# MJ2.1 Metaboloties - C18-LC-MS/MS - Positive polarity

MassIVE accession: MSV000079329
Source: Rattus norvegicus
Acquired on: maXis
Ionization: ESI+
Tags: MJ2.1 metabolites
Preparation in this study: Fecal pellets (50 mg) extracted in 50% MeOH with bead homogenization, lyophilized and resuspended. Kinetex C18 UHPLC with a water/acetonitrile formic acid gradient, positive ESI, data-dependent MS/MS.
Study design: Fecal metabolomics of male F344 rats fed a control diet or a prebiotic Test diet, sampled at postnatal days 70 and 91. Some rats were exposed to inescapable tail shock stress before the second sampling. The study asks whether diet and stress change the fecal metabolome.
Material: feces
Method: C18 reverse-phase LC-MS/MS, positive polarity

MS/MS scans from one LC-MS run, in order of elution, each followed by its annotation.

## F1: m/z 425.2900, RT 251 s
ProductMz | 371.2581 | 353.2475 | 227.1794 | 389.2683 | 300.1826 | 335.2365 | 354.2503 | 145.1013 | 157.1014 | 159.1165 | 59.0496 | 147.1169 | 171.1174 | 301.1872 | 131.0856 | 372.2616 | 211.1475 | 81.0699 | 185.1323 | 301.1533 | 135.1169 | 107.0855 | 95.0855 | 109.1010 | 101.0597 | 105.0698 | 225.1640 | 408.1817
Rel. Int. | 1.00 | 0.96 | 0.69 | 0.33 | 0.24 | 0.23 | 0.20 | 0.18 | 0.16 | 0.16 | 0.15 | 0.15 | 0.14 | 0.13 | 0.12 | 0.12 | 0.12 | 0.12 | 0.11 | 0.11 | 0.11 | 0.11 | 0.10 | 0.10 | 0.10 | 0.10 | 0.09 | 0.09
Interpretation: Likely formula C24H40O6 ([M+H]+, ion C24H41O6+). Likely class: Steroids and steroid derivatives. (p = 0.95).
Assigned peaks: 59.0496 C3H7O+; 81.0699 C6H9+; 95.0855 C7H11+; 101.0597 C5H9O2+; 105.0698 C8H9+; 107.0855 C8H11+; 109.1010 C8H13+; 131.0856 C10H11+; 135.1169 C10H15+; 145.1013 C11H13+; 147.1169 C11H15+; 157.1014 C12H13+; 159.1165 C12H15+; 171.1174 C13H15+; 185.1323 C14H17+; 211.1475 C16H19+; 225.1640 C17H21+; 227.1794 C17H23+; 335.2365 C24H31O+; 353.2475 C24H33O2+; 371.2581 C24H35O3+; 389.2683 C24H37O4+
Possible structures for C24H40O6 [M+H]+ (probability): CC(CCC(=O)O)C1CCC2C3C(O)C(O)C4CC(O)CCC4(C)C3CC(O)C12C, p=0.17; CC(CCC(=O)O)C1(O)CCC2C3C(O)CC4CC(O)CCC4(C)C3CC(O)C21C, p=0.12; CC(CCC(=O)O)C1C(O)CC2C3C(O)CC4CC(O)CCC4(C)C3CC(O)C21C, p=0.08; 1beta-Hydroxycholic acid, CC(CCC(=O)O)C1CCC2C3C(O)CC4CC(O)CC(O)C4(C)C3CC(O)C12C, p=0.08; something else, p=0.55

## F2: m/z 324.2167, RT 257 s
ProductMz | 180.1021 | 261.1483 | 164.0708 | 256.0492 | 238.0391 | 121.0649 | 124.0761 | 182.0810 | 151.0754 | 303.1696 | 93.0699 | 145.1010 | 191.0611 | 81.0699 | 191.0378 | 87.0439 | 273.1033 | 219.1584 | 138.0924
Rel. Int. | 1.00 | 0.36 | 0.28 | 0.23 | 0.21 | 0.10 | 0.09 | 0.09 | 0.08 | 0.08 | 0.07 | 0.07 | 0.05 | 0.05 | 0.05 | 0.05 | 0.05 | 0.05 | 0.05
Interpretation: Ion formula C18H30NO4+; adduct and structure open. (p = 0.98).
Assigned peaks: 81.0699 C6H9+; 87.0439 C4H7O2+; 93.0699 C7H9+; 121.0649 C8H9O+; 145.1010 C11H13+; 151.0754 C9H11O2+; 164.0708 C9H10NO2+; 180.1021 C10H14NO2+; 182.0810 C9H12NO3+; 219.1584 C11H23O4+; 261.1483 C16H21O3+

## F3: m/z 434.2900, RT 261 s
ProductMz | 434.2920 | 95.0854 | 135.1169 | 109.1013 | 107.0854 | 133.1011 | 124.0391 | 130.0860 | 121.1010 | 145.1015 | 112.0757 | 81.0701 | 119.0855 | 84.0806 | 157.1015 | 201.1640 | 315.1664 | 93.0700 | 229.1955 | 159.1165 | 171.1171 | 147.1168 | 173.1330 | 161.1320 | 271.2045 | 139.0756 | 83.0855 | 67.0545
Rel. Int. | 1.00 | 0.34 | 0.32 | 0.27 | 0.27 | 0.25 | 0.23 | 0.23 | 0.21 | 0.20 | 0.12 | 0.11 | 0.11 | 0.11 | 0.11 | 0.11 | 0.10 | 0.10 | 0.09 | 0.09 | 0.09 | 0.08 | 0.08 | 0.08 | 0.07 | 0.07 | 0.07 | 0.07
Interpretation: Ion formula C25H40NO5+; adduct and structure open. (p = 0.99).
Assigned peaks: 67.0545 C5H7+; 81.0701 C6H9+; 83.0855 C6H11+; 84.0806 C5H10N+; 93.0700 C7H9+; 95.0854 C7H11+; 107.0854 C8H11+; 109.1013 C8H13+; 112.0757 C6H10NO+; 119.0855 C9H11+; 121.1010 C9H13+; 124.0391 C6H6NO2+; 130.0860 C6H12NO2+; 133.1011 C10H13+; 135.1169 C10H15+; 139.0756 C8H11O2+; 145.1015 C11H13+; 147.1168 C11H15+; 157.1015 C12H13+; 159.1165 C12H15+; 161.1320 C12H17+; 171.1171 C13H15+; 173.1330 C13H17+; 201.1640 C15H21+; 229.1955 C17H25+; 434.2920 C25H40NO5+ (precursor)
